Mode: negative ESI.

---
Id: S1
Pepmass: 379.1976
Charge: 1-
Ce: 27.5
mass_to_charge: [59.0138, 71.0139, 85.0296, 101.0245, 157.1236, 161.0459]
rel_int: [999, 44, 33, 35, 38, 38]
label: ["C2H3O2-", "C3H3O2-", null, null, null, null]
Call: The ion is C17H31O9-.

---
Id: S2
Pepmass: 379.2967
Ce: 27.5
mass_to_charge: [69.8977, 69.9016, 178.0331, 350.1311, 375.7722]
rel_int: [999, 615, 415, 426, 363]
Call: Unassigned.

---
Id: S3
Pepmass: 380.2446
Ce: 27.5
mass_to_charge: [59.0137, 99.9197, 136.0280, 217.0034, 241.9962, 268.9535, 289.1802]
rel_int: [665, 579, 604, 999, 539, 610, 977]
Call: No annotation.

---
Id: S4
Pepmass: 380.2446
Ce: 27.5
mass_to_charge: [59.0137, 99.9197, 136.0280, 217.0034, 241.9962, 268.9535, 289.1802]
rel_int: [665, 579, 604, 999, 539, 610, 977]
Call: No confident match or formula.

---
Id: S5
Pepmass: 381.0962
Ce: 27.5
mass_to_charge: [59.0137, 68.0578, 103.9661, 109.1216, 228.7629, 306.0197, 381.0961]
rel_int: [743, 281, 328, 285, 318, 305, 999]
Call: No confident match or formula.

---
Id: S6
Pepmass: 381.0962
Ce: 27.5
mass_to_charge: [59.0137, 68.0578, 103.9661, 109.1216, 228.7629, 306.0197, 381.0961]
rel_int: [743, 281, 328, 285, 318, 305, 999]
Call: No annotation.

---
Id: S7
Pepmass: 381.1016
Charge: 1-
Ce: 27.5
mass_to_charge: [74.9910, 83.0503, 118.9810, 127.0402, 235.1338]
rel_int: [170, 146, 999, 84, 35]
label: ["C2H3OS-", "C5H7O-", "C3H3O3S-", "C6H7O3-", null]
Call: C18H21O7S- fits the precursor and fragments; [M-H]- of C18H22O7S. Structure not assigned.

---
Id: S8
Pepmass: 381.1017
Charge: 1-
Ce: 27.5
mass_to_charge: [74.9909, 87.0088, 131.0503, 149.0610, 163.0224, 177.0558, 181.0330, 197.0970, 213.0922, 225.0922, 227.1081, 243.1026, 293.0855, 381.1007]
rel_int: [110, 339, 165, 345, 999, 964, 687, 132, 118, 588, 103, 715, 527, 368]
label: ["C2H3OS-", "C3H3O3-", "C9H7O-", "C9H9O2-", "C9H7OS-", "C10H9O3-", "C9H9O2S-", "C14H13O-", "C14H13O2-", "C15H13O2-", "C15H15O2-", "C15H15O3-", "C15H17O4S-", "C18H21O7S- precursor"]
Call: Formula only (level 4): C18H22O7S, [M-H]-.

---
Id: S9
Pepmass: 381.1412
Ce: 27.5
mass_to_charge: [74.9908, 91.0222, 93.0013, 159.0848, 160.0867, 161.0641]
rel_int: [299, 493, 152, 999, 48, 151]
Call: Unassigned.

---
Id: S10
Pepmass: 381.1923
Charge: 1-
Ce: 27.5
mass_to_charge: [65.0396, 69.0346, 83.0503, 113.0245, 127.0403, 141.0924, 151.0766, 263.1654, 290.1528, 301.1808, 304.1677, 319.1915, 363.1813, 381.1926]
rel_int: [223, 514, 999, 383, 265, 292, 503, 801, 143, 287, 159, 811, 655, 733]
label: ["C5H5-", "C4H5O-", "C5H7O-", "C5H5O3-", "C6H7O3-", "C8H13O2-", "C9H11O2-", "C16H23O3-", "C17H22O4-•", "C19H25O3-", "C18H24O4-•", "C19H27O4-", "C20H27O6-", "C20H29O7- precursor"]
Call: The ion is C20H29O7-.

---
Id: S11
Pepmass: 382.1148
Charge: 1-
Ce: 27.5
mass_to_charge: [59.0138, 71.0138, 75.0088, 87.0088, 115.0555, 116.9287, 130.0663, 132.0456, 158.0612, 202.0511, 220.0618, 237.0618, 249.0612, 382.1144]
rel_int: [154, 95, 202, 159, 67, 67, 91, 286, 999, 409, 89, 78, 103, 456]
label: ["C2H3O2-", "C3H3O2-", "C2H3O3-", "C3H3O3-", "C9H7-", null, "C9H8N-", "C8H6NO-", "C10H8NO-", "C11H8NO3-", "C11H10NO4-", "C8H13O8-", "C9H13O8-", "C17H20NO9- precursor"]
Call: C17H20NO9-; most likely C17H21NO9 as [M-H]-. No structure assigned.
Ranked candidates for C17H21NO9 [M-H]-: O=C(O)C(Cc1c[nH]c2ccc(O)cc12)OC1OC(CO)C(O)C(O)C1O (in silico), p=9%; O=C(O)C(CC1C(=O)Nc2ccccc21)OC1OC(CO)C(O)C(O)C1O (in silico), p=3%; not listed, p=88%

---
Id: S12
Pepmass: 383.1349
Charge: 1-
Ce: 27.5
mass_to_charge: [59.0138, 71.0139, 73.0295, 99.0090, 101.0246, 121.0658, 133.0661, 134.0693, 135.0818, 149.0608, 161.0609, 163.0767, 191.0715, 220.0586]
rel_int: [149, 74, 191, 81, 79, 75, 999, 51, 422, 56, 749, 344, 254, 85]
label: ["C2H3O2-", "C3H3O2-", "C3H5O2-", "C4H3O3-", "C4H5O3-", "C8H9O-", "C9H9O-", null, "C9H11O-", "C9H9O2-", "C10H9O2-", "C10H11O2-", "C11H11O3-", null]
Call: C18H23O9-; most likely C18H24O9 as [M-H]-. No structure assigned.

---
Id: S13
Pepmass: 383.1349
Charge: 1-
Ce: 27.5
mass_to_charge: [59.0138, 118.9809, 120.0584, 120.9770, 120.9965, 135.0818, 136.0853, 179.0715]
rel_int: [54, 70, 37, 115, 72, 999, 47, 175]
label: ["C2H3O2-", null, null, null, null, "C9H11O-", null, "C10H11O3-"]
Call: C18H23O9-; most likely C18H24O9 as [M-H]-. No structure assigned.

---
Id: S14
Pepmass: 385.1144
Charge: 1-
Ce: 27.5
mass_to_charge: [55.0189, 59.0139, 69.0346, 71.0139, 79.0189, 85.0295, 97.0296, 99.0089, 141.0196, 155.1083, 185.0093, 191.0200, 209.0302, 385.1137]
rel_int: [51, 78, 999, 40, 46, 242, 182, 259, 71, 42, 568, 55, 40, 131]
label: ["C3H3O-", "C2H3O2-", "C4H5O-", "C3H3O2-", "C5H3O-", "C4H5O2-", "C5H5O2-", "C4H3O3-", "C6H5O4-", "C9H15O2-", "C7H5O6-", "C6H7O7-", "C6H9O8-", "C17H21O10- precursor"]
Call: C17H21O10-; most likely C17H22O10 as [M-H]-. No structure assigned.

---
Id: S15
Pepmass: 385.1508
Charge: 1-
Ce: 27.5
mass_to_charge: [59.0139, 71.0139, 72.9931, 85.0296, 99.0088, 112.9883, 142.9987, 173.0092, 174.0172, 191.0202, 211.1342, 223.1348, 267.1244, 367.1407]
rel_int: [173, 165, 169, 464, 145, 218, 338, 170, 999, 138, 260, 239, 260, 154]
label: ["C2H3O2-", "C3H3O2-", "C2HO3-", "C4H5O2-", "C4H3O3-", "C4HO4-", "C5H3O5-", "C6H5O6-", "C6H6O6-•", "C6H7O7-", "C12H19O3-", "C13H19O3-", "C14H19O5-", "C18H23O8-"]
Call: C18H25O9-; most likely C18H26O9 as [M-H]-. No structure assigned.

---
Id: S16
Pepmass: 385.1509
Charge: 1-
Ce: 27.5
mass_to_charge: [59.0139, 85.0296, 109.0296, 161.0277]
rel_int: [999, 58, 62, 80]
label: ["C2H3O2-", "C4H5O2-", "C6H5O2-", null]
Call: The ion is C18H25O9-.

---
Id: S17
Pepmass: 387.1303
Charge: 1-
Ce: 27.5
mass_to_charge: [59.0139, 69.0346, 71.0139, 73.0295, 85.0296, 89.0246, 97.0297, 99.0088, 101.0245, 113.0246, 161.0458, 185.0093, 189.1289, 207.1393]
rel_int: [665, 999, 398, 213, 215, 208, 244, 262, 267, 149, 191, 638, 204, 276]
label: ["C2H3O2-", "C4H5O-", "C3H3O2-", "C3H5O2-", "C4H5O2-", "C3H5O3-", "C5H5O2-", "C4H3O3-", "C4H5O3-", "C5H5O3-", "C6H9O5-", "C7H5O6-", "C13H17O-", "C13H19O2-"]
Call: C17H23O10-; most likely C17H24O10 as [M-H]-. No structure assigned.

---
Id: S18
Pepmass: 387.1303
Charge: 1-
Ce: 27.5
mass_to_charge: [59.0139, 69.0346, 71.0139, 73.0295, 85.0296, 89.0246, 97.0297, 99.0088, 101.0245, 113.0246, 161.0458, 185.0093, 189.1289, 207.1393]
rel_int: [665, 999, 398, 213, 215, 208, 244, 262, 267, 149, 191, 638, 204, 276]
label: ["C2H3O2-", "C4H5O-", "C3H3O2-", "C3H5O2-", "C4H5O2-", "C3H5O3-", "C5H5O2-", "C4H3O3-", "C4H5O3-", "C5H5O3-", "C6H9O5-", "C7H5O6-", "C13H17O-", "C13H19O2-"]
Call: C17H23O10-; most likely C17H24O10 as [M-H]-. No structure assigned.

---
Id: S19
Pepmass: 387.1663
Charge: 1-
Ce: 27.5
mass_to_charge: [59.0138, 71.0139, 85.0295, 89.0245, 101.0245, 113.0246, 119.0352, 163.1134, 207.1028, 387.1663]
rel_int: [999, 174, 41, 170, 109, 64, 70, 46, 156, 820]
label: ["C2H3O2-", "C3H3O2-", "C4H5O2-", "C3H5O3-", "C4H5O3-", "C5H5O3-", "C4H7O4-", "C11H15O-", "C12H15O3-", "C18H27O9- precursor"]
Call: C18H27O9-; most likely C18H28O9 as [M-H]-. No structure assigned. Class: Fatty Acyls.
Ranked candidates for C18H28O9 [M-H]-: 12:4+3O fatty acyl hexoside, O=C(O)CC1CCC(=O)C1CC=CCCOC1OC(CO)C(O)C(O)C1O, p=30%; CC=CC(CC1C(=O)CCC1CC(=O)O)OC1OC(CO)C(O)C(O)C1O, p=7%; beta-Glucopyranosyl-11-hydroxyjasmonic acid, CC(C=CCC1C(=O)CCC1CC(=O)O)OC1OC(CO)C(O)C(O)C1O, p=5%; O=C(O)CC1CCC(=O)C1CC=CCCOC1C(CO)OC(O)C(O)C1O, p=4%; CCC=CCC1C(=O)CC(OC2OC(CO)C(O)C(O)C2O)C1CC(=O)O, p=4%; not listed, p=50%

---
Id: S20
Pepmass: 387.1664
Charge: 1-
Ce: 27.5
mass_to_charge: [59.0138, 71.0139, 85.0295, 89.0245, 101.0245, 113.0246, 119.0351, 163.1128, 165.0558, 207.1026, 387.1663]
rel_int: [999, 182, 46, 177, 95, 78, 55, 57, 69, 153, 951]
label: ["C2H3O2-", "C3H3O2-", "C4H5O2-", "C3H5O3-", "C4H5O3-", "C5H5O3-", "C4H7O4-", "C11H15O-", "C9H9O3-", "C12H15O3-", "C18H27O9- precursor"]
Call: C18H27O9-; most likely C18H28O9 as [M-H]-. No structure assigned. Class: Fatty Acyls.
Ranked candidates for C18H28O9 [M-H]-: 12:4+3O fatty acyl hexoside, O=C(O)CC1CCC(=O)C1CC=CCCOC1OC(CO)C(O)C(O)C1O, p=30%; CC=CC(CC1C(=O)CCC1CC(=O)O)OC1OC(CO)C(O)C(O)C1O, p=7%; beta-Glucopyranosyl-11-hydroxyjasmonic acid, CC(C=CCC1C(=O)CCC1CC(=O)O)OC1OC(CO)C(O)C(O)C1O, p=5%; O=C(O)CC1CCC(=O)C1CC=CCCOC1C(CO)OC(O)C(O)C1O, p=4%; CCC=CCC1C(=O)CC(OC2OC(CO)C(O)C(O)C2O)C1CC(=O)O, p=4%; not listed, p=50%

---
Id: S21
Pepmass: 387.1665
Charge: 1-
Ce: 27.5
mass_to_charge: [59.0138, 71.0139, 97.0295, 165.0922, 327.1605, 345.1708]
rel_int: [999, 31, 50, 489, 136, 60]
label: ["C2H3O2-", "C3H3O2-", "C5H5O2-", "C10H13O2-", null, null]
Call: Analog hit: 2-[4-(3-hydroxybutyl)phenoxy]-6-(hydroxymethyl)oxane-3,4,5-triol | CC(O)CCc1ccc(OC2OC(CO)C(O)C(O)C2O)cc1 | [M+HCOO]- | delta +14.0157 | +CH2. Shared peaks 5, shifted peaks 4. Likely C17H26O7, observed as [M+HCOO]-. The scaffold is a hypothesis.

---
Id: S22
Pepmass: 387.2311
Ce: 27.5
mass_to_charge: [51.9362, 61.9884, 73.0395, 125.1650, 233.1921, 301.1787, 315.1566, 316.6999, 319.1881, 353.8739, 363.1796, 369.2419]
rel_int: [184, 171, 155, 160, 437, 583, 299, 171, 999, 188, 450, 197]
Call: No annotation.

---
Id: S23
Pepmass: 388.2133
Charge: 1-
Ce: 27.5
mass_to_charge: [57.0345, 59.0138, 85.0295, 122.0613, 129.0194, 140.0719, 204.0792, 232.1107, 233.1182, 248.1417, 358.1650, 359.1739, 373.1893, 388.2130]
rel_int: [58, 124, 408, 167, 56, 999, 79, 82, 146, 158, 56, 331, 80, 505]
label: ["C3H5O-", "C2H3O2-", "C4H5O2-", "C7H8NO-", "C5H5O4-", "C7H10NO2-", null, null, "C14H17O3-", "C15H20O3-•", null, "C20H25NO5-•", null, "C22H30NO5- precursor"]
Call: Ion formula probably C22H30NO5-.

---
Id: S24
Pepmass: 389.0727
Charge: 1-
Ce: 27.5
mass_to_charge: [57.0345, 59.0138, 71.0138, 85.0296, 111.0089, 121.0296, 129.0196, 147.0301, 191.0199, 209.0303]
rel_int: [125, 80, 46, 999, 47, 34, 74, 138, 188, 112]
label: ["C3H5O-", "C2H3O2-", "C3H3O2-", "C4H5O2-", "C5H3O3-", null, "C5H5O4-", "C5H7O5-", "C6H7O7-", "C6H9O8-"]
Call: C15H17O12-; most likely C15H18O12 as [M-H]-. No structure assigned. Class: Organooxygen compounds.
Ranked candidates for C15H18O12 [M-H]-: COc1cc(C(=O)OC(C(=O)O)C(O)C(O)C(O)C(=O)O)cc(OC)c1O (in silico), p=21%; not listed, p=79%

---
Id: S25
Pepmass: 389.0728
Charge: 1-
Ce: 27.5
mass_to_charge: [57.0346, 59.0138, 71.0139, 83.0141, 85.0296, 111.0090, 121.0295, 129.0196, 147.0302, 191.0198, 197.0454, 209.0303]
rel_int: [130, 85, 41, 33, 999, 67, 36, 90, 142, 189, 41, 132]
label: ["C3H5O-", "C2H3O2-", "C3H3O2-", null, "C4H5O2-", "C5H3O3-", null, "C5H5O4-", "C5H7O5-", "C6H7O7-", "C9H9O5-", "C6H9O8-"]
Call: C15H17O12-; most likely C15H18O12 as [M-H]-. No structure assigned. Class: Organooxygen compounds.
Ranked candidates for C15H18O12 [M-H]-: COc1cc(C(=O)OC(C(=O)O)C(O)C(O)C(O)C(=O)O)cc(OC)c1O (in silico), p=21%; not listed, p=79%

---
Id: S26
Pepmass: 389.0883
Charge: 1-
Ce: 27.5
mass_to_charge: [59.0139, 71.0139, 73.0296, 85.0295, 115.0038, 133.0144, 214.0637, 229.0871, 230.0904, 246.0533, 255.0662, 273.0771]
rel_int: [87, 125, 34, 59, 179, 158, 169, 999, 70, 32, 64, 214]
label: ["C2H3O2-", "C3H3O2-", null, "C4H5O2-", "C4H3O4-", "C4H5O5-", "C13H10O3-•", "C14H13O3-", null, null, "C15H11O4-", "C15H13O5-"]
Call: C19H17O9-; most likely C19H18O9 as [M-H]-. No structure assigned.

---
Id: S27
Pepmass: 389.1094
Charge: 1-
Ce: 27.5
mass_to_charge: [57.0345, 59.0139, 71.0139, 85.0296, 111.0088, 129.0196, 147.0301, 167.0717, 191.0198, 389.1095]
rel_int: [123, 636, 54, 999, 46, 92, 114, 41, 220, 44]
label: ["C3H5O-", "C2H3O2-", "C3H3O2-", "C4H5O2-", "C5H3O3-", "C5H5O4-", "C5H7O5-", "C9H11O3-", "C6H7O7-", "C16H21O11- precursor"]
Call: C16H21O11-; most likely C16H22O11 as [M-H]-. No structure assigned.

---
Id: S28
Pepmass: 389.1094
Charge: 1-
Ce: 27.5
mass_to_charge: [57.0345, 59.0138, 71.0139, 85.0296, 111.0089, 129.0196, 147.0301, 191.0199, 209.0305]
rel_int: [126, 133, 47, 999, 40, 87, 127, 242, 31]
label: ["C3H5O-", "C2H3O2-", "C3H3O2-", "C4H5O2-", "C5H3O3-", "C5H5O4-", "C5H7O5-", "C6H7O7-", null]
Call: C16H21O11-; most likely C16H22O11 as [M-H]-. No structure assigned.

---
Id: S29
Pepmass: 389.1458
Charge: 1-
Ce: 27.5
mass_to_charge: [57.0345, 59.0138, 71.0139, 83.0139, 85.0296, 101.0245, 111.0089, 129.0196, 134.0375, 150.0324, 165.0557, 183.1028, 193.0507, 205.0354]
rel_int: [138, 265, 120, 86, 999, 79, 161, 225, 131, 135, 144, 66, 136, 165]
label: ["C3H5O-", "C2H3O2-", "C3H3O2-", "C4H3O2-", "C4H5O2-", "C4H5O3-", "C5H3O3-", "C5H5O4-", "C8H6O2-•", "C8H6O3-•", "C9H9O3-", "C10H15O3-", "C10H9O4-", "C7H9O7-"]
Call: C17H25O10-; most likely C17H26O10 as [M-H]-. No structure assigned.

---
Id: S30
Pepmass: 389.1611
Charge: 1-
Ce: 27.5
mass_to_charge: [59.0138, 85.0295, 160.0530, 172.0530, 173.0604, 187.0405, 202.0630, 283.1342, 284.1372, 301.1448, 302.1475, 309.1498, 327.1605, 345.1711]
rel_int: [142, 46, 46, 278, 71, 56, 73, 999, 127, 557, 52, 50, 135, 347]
label: ["C2H3O2-", "C4H5O2-", null, "C11H8O2-•", "C11H9O2-", "C11H7O3-", null, "C18H19O3-", null, "C18H21O4-", null, "C20H21O3-", "C20H23O4-", "C20H25O5-"]
Call: C21H25O7-; most likely C21H26O7 as [M-H]-. No structure assigned.

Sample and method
Species named by the depositors: Leonurus japonicus
Instrument: Q Exactive
Data set: Reference metabolome of Leonurus japonicus, several tissues, redundant spectra removed
